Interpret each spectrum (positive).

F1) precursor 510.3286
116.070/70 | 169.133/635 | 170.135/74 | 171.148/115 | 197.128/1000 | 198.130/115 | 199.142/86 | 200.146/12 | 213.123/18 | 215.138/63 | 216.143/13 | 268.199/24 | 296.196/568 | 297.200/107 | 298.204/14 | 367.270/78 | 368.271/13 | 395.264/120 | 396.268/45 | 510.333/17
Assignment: C25H44N5O6+; most likely C25H43N5O6 as [M+H]+. No structure assigned. Eluted at 3.6 min.
Peak formulas, by exact mass: 116.070 C5H10NO2+; 169.133 C9H17N2O+; 171.148 C9H19N2O+; 197.128 C10H17N2O2+; 215.138 C10H19N2O3+; 296.196 C15H26N3O3+; 395.264 C20H35N4O4+
Structure candidates for C25H43N5O6 [M+H]+, most likely first: CC(C)C(NC(=O)C1CCCN1)C(=O)NC(C(=O)NC(C(=O)N1CCCC1C(=O)O)C(C)C)C(C)C (in silico): 16%; CC(C)C(N)C(=O)NC(C(=O)N1CCCC1C(=O)NC(C(=O)N1CCCC1C(=O)O)C(C)C)C(C)C: 8%; CC(C)C(N)C(=O)NC(C(=O)NC(C(=O)N1CCCC1C(=O)N1CCCC1C(=O)O)C(C)C)C(C)C: 7%; not listed: 69%

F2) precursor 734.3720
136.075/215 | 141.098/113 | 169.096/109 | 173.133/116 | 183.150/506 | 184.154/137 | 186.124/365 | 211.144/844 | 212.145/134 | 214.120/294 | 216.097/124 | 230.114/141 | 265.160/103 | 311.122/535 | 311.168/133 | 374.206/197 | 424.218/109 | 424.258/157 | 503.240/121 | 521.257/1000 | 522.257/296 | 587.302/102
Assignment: C34H52N7O11+; most likely C34H51N7O11 as [M+H]+. No structure assigned. Eluted at 3.6 min.
Peak formulas, by exact mass: 136.075 C8H10NO+; 169.096 C8H13N2O2+; 211.144 C11H19N2O2+; 230.114 C10H12N7+; 265.160 C8H21N6O4+; 424.258 C25H34N3O3+; 522.257 C29H36N3O6+

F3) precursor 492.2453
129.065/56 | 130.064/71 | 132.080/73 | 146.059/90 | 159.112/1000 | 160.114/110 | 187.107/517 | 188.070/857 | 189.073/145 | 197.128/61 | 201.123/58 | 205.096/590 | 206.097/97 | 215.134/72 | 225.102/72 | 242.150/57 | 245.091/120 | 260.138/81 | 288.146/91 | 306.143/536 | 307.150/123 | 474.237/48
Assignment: C23H34N5O7+; most likely C23H33N5O7 as [M+H]+. No structure assigned. Eluted at 3.7 min.
Peak formulas, by exact mass: 129.065 C5H9N2O2+; 130.064 C9H8N+; 132.080 C9H10N+; 146.059 C9H8NO+; 159.112 C7H15N2O2+; 187.107 C8H15N2O3+; 188.070 C11H10NO2+; 197.128 C10H17N2O2+; 201.123 C9H17N2O3+; 205.096 C11H13N2O2+; 225.102 C14H13N2O+; 242.150 C11H20N3O3+; 245.091 C13H13N2O3+; 260.138 C14H18N3O2+; 306.143 C15H20N3O4+; 307.150 C12H23N2O7+
Structure candidates for C23H33N5O7 [M+H]+, most likely first: CC(C)C(NC(=O)C(N)CO)C(=O)NC(C(=O)NC(Cc1c[nH]c2ccccc12)C(=O)O)C(C)O (in silico): 18%; not listed: 82%

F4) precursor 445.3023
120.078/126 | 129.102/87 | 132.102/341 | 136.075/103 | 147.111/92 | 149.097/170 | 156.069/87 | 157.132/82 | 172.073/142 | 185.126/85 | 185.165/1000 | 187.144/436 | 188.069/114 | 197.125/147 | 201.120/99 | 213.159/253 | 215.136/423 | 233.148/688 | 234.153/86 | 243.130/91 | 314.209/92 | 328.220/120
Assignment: C21H41N4O6+; most likely C21H40N4O6 as [M+H]+. No structure assigned. Eluted at 3.9 min.
Peak formulas, by exact mass: 129.102 C6H13N2O+; 136.075 C8H10NO+; 147.111 C6H15N2O2+; 157.132 C8H17N2O+; 185.165 C10H21N2O+; 187.144 C9H19N2O2+; 188.069 C11H10NO2+; 213.159 C11H21N2O2+; 233.148 C10H21N2O4+; 243.130 C6H19N4O6+; 314.209 C20H28NO2+; 328.220 C16H30N3O4+

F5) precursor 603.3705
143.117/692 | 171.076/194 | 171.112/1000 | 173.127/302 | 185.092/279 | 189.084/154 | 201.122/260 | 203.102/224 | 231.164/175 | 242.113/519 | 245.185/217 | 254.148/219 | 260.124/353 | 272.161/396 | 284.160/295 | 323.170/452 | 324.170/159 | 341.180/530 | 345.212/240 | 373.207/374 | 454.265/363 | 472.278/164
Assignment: C27H51N6O9+; most likely C27H50N6O9 as [M+H]+. No structure assigned. Eluted at 4.2 min.
Peak formulas, by exact mass: 143.117 C7H15N2O+; 171.076 C7H11N2O3+; 171.112 C8H15N2O2+; 173.127 C8H17N2O2+; 185.092 C8H13N2O3+; 201.122 C9H17N2O3+; 242.113 C10H16N3O4+; 245.185 C12H25N2O3+; 254.148 C12H20N3O3+; 345.212 C15H29N4O5+; 373.207 C16H29N4O6+; 472.278 C26H38N3O5+

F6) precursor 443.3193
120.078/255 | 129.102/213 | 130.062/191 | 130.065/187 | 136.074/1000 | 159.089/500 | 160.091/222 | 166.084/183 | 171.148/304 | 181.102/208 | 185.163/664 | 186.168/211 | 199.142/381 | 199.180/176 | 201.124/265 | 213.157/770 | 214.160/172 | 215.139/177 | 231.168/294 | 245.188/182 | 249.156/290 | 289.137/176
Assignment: No annotation. Eluted at 4.4 min.

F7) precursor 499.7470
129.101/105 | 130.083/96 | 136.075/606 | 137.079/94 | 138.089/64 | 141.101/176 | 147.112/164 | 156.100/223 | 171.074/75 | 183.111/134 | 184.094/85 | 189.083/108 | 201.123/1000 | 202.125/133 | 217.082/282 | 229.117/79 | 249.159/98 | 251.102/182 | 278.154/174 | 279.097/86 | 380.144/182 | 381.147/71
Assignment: No confident match or formula. Eluted at 4.5 min.

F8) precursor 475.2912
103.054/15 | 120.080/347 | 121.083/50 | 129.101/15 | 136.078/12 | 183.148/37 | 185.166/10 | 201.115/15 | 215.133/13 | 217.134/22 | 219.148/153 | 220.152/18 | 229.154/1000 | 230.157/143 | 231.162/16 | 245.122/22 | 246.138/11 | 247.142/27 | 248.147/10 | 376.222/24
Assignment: Ion formula C25H39N4O5+; adduct and structure open. Eluted at 4.6 min.
Peak formulas, by exact mass: 120.080 C8H10N+; 219.148 C13H19N2O+; 229.154 C11H21N2O3+

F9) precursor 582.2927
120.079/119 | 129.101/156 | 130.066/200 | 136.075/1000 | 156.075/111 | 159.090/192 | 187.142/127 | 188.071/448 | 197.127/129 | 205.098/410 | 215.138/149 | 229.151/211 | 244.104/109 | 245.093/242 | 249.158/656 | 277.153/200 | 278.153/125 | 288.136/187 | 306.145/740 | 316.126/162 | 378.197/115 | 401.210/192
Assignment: C30H40N5O7+; most likely C30H39N5O7 as [M+H]+. No structure assigned. Eluted at 4.6 min.
Peak formulas, by exact mass: 120.079 C8H10N+; 129.101 C6H13N2O+; 136.075 C8H10NO+; 156.075 C6H10N3O2+; 159.090 C10H11N2+; 187.142 C9H19N2O2+; 188.071 C11H10NO2+; 197.127 C10H17N2O2+; 215.138 C10H19N2O3+; 249.158 C14H21N2O2+; 277.153 C15H21N2O3+; 278.153 C19H20NO+; 288.136 C20H18NO+; 316.126 C16H18N3O4+; 378.197 C14H28N5O7+; 401.210 C27H29O3+
Structure candidates for C30H39N5O7 [M+H]+, most likely first: CCC(C)C(NC(=O)C(N)Cc1ccc(O)cc1)C(=O)NC(C(=O)NC(Cc1c[nH]c2ccccc12)C(=O)O)C(C)O (in silico): 9%; CC(C)CC(NC(=O)C(N)Cc1ccc(O)cc1)C(=O)NC(C(=O)NC(Cc1c[nH]c2ccccc12)C(=O)O)C(C)O (in silico): 6%; not listed: 85%

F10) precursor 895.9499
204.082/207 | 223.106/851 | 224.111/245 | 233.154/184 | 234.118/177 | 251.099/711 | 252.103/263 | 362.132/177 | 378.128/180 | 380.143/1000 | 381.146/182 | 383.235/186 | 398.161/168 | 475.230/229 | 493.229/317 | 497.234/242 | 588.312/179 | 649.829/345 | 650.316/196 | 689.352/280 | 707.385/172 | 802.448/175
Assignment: No annotation. Eluted at 4.7 min.

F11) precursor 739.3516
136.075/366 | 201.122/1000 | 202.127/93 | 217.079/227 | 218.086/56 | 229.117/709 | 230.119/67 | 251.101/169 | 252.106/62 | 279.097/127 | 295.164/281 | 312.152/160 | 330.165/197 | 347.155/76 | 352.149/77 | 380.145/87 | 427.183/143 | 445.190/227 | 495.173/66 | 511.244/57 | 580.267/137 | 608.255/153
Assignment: C33H51N6O13+; most likely C33H50N6O13 as [M+H]+. No structure assigned. Class: Polypeptides. Eluted at 4.7 min.
Peak formulas, by exact mass: 136.075 C8H10NO+; 201.122 C9H17N2O3+; 217.079 C6H11N5O4+•; 218.086 C6H12N5O4+; 330.165 C14H24N3O6+; 352.149 C16H22N3O6+; 427.183 C23H27N2O6+; 495.173 C21H27N4O10+; 580.267 C24H42N3O13+

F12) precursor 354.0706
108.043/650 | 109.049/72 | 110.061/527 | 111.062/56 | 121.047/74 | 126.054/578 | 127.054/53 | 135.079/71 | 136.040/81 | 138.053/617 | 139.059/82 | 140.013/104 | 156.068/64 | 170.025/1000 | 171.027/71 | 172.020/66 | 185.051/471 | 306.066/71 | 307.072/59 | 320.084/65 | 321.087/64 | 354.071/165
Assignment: Level 3: C15H13F2N3O3S | [M+H]+ | 4'-O-Demethyl pantoprazole sulfide or isomer | COc1c(CSc2nc3ccc(OC(F)F)cc3[nH]2)[nH]ccc1=O. Eluted at 4.8 min.
Peak formulas, by exact mass: 108.043 C6H6NO+; 110.061 C3H9FNO2+; 121.047 C5H10FS+; 126.054 C6H8NO2+; 138.053 C7H8NO2+; 170.025 C7H8NO2S+; 306.066 C14H10F2N3O3+; 320.084 C15H12F2N3O3+; 354.071 C15H14F2N3O3S+ precursor

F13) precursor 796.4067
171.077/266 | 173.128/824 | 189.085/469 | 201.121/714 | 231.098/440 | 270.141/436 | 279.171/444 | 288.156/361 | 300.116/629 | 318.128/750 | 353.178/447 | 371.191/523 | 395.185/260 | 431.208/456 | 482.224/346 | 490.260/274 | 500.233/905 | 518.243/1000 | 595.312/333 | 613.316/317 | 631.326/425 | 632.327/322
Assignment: No confident match or formula. Eluted at 4.8 min.

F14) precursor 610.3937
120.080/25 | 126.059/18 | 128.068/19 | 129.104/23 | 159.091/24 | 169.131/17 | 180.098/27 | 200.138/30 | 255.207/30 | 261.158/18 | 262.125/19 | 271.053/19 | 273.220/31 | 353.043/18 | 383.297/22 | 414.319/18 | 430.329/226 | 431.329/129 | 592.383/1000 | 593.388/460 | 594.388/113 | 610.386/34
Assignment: C33H56NO9+; most likely C33H55NO9 as [M+H]+. No structure assigned. Eluted at 4.9 min.
Peak formulas, by exact mass: 430.329 C27H44NO3+; 431.329 C31H43O+; 592.383 C33H54NO8+; 610.386 C33H56NO9+ precursor

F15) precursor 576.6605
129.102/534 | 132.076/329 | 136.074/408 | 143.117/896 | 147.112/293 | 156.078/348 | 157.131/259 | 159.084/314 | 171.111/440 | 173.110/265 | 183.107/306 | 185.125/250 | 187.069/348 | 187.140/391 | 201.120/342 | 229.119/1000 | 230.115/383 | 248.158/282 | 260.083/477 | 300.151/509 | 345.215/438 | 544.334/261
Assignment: No annotation. Eluted at 5.3 min.

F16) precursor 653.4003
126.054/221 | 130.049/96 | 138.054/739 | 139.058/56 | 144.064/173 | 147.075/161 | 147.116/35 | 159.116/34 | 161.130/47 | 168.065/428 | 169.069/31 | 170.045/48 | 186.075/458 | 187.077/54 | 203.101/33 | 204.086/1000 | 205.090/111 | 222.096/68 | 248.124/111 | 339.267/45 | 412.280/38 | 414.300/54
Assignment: C34H57N2O10+; most likely C34H56N2O10 as [M+H]+. No structure assigned. Eluted at 5.6 min.
Peak formulas, by exact mass: 126.054 C6H8NO2+; 130.049 C5H8NO3+; 138.054 C7H8NO2+; 144.064 C6H10NO3+; 147.075 C5H11N2O3+; 168.065 C8H10NO3+; 170.045 C7H8NO4+; 186.075 C8H12NO4+; 204.086 C8H14NO5+; 222.096 C8H16NO6+; 339.267 C24H35O+; 414.300 C26H40NO3+
Structure candidates for C34H56N2O10 [M+H]+, most likely first: CC(=O)NC1C(OC2CC3CC(O)CCC3(C)C3CCC4(C)C(C(C)CCC(=O)NCC(=O)O)CCC4C23)OC(CO)C(O)C1O: 30%; CC(=O)NC1C(OC2CCC3(C)C(C2)CC(O)C2C3CCC3(C)C(C(C)CCC(=O)NCC(=O)O)CCC23)OC(CO)C(O)C1O: 20%; not listed: 50%

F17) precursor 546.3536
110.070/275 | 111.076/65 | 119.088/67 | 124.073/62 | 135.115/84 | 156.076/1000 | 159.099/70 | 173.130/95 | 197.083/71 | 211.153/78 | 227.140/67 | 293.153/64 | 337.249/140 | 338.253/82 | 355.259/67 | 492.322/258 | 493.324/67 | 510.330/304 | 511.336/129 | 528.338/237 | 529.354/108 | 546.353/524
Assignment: Tentative: His-CA (C30H47N3O6, [M+H]+), C1CC(C(C)CCC(=O)NC(Cc2c[nH]cn2)C(=O)O)C2(C)C(O)CC3C(C(O)CC4CC(O)CCC43C)C12, or a close isomer. Eluted at 5.6 min.
Peak formulas, by exact mass: 110.070 C5H8N3+; 156.076 C6H10N3O2+; 173.130 C13H17+; 338.253 C16H36NO6+; 492.322 C30H42N3O3+; 510.330 C30H44N3O4+; 546.353 C30H48N3O6+ precursor

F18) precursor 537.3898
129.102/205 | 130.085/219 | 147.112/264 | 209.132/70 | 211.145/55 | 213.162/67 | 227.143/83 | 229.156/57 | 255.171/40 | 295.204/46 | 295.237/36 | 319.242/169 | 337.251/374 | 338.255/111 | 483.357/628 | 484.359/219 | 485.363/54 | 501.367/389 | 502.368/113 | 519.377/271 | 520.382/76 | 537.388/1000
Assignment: Putatively Lys-CA (C30H52N2O6, [M+H]+): CC(CCC(=O)NC(CCCCN)C(=O)O)C1CCC2C3C(O)CC4CC(O)CCC4(C)C3CC(O)C12C. Eluted at 5.7 min.
Peak formulas, by exact mass: 129.102 C6H13N2O+; 130.085 C6H12NO2+ (piece *C(CCCCN)C(=O)O); 147.112 C6H15N2O2+ (piece *NC(CCCCN)C(=O)O); 209.132 C16H17+; 213.162 C16H21+; 255.171 C13H23N2O3+; 295.204 C21H27O+; 295.237 C17H31N2O2+; 483.357 C30H47N2O3+; 501.367 C30H49N2O4+; 519.377 C30H51N2O5+; 537.388 C30H53N2O6+ precursor

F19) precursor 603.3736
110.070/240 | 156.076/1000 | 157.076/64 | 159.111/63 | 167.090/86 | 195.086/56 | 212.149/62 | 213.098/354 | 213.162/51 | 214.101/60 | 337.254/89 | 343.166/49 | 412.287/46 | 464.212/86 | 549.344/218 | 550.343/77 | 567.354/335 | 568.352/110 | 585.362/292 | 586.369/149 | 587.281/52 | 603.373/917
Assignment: C32H51N4O7+; most likely C32H50N4O7 as [M+H]+. No structure assigned. Eluted at 5.7 min.
Peak formulas, by exact mass: 156.076 C6H10N3O2+; 159.111 C7H15N2O2+; 167.090 C6H15O5+; 213.098 C8H13N4O3+; 213.162 C16H21+; 549.344 C32H45N4O4+; 550.343 C29H48N3O7+; 567.354 C32H47N4O5+; 585.362 C32H49N4O6+; 586.369 C32H50N4O6+•; 603.373 C32H51N4O7+ precursor
Structure candidates for C32H50N4O7 [M+H]+, most likely first: CC(CCC(=O)NCC(=O)NC(Cc1cnc[nH]1)C(=O)O)C1CCC2C3C(O)CC4CC(O)CCC4(C)C3CC(O)C12C (in silico): 13%; CC(CCC(=O)NCC(=O)NC(Cc1cnc[nH]1)C(=O)O)C1CCC2C3C(O)C(O)C4CC(O)CCC4(C)C3CCC12C (in silico): 8%; not listed: 79%

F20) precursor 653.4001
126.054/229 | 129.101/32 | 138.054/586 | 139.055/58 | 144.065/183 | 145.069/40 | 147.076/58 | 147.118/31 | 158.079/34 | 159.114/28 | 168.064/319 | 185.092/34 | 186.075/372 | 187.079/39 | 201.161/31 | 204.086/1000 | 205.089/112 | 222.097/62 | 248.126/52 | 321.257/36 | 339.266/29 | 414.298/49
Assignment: C34H57N2O10+; most likely C34H56N2O10 as [M+H]+. No structure assigned. Eluted at 5.7 min.
Peak formulas, by exact mass: 126.054 C6H8NO2+; 138.054 C7H8NO2+; 144.065 C6H10NO3+; 147.076 C5H11N2O3+; 168.064 C8H10NO3+; 186.075 C8H12NO4+; 204.086 C8H14NO5+; 222.097 C8H16NO6+; 248.126 C14H18NO3+; 414.298 C26H40NO3+
Structure candidates for C34H56N2O10 [M+H]+, most likely first: CC(=O)NC1C(OC2CC3CC(O)CCC3(C)C3CCC4(C)C(C(C)CCC(=O)NCC(=O)O)CCC4C23)OC(CO)C(O)C1O: 30%; CC(=O)NC1C(OC2CCC3(C)C(C2)CC(O)C2C3CCC3(C)C(C(C)CCC(=O)NCC(=O)O)CCC23)OC(CO)C(O)C1O: 20%; not listed: 50%

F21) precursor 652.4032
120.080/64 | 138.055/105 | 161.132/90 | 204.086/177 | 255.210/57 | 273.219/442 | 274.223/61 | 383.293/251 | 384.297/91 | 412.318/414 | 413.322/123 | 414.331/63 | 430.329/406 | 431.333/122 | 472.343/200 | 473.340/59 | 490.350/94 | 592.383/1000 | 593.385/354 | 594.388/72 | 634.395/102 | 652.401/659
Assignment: C35H58NO10+; most likely C35H57NO10 as [M+H]+. No structure assigned. Class: Steroids and steroid derivatives. Eluted at 5.7 min.
Peak formulas, by exact mass: 120.080 C8H10N+; 138.055 C7H8NO2+; 161.132 C12H17+; 204.086 C8H14NO5+; 255.210 C19H27+; 273.219 C19H29O+; 383.293 C26H39O2+; 412.318 C27H42NO2+; 430.329 C27H44NO3+; 472.343 C29H46NO4+; 473.340 C33H45O2+; 490.350 C29H48NO5+; 592.383 C33H54NO8+; 634.395 C35H56NO9+; 652.401 C35H58NO10+ precursor
Structure candidates for C35H57NO10 [M+H]+, most likely first: CC(=O)OC1CC(CO)CNC12OC1CC3C4CCC5CC(OC6OC(CO)C(O)C(O)C6O)CCC5(C)C4CCC3(C)C1C2C (in silico): 15%; not listed: 85%

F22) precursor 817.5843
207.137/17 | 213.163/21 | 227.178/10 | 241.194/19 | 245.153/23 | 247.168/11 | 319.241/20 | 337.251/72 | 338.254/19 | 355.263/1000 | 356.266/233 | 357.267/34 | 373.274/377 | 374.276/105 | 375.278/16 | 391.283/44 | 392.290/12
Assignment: Ion formula C48H81O10+; adduct and structure open. Eluted at 6.0 min.
Peak formulas, by exact mass: 337.251 C24H33O+; 355.263 C24H35O2+; 373.274 C24H37O3+; 391.283 C24H39O4+
Structure candidates for C24H40O5 [2M+H]+, most likely first: cholic acid, CC(CCC(=O)O)C1CCC2C3C(O)CC4CC(O)CCC4(C)C3CC(O)C12C: 30%; not listed: 70%

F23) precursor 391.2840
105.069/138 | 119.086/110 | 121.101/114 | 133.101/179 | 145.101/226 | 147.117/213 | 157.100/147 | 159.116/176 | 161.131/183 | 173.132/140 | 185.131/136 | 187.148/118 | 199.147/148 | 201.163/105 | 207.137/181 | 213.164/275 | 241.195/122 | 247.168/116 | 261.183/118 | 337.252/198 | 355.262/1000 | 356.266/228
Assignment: Ion formula C24H39O4+; adduct and structure open. Eluted at 6.1 min.
Peak formulas, by exact mass: 105.069 C8H9+; 119.086 C9H11+; 121.101 C9H13+; 133.101 C10H13+; 145.101 C11H13+; 157.100 C12H13+; 159.116 C12H15+; 161.131 C12H17+; 173.132 C13H17+; 185.131 C14H17+; 187.148 C14H19+; 199.147 C15H19+; 201.163 C15H21+; 207.137 C13H19O2+; 213.164 C16H21+; 241.195 C18H25+; 247.168 C16H23O2+; 261.183 C17H25O2+; 337.252 C24H33O+; 355.262 C24H35O2+

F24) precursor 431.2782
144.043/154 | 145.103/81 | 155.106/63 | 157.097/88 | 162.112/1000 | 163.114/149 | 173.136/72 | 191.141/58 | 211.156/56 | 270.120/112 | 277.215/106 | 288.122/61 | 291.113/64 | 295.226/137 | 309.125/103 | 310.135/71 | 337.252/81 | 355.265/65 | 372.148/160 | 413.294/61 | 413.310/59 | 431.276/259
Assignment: No confident match or formula. Eluted at 6.1 min.

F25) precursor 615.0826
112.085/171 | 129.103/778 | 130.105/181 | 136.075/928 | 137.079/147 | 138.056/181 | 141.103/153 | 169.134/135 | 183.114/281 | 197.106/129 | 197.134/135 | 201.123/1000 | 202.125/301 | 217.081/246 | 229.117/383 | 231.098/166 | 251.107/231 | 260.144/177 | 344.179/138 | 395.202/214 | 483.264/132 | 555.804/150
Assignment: No confident match or formula. Eluted at 6.2 min.

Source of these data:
The study covers: Homo sapiens, Rattus norvegicus
Instrument: maXis
Preparation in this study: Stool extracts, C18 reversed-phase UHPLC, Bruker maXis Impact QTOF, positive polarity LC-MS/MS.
Material: stool
Method: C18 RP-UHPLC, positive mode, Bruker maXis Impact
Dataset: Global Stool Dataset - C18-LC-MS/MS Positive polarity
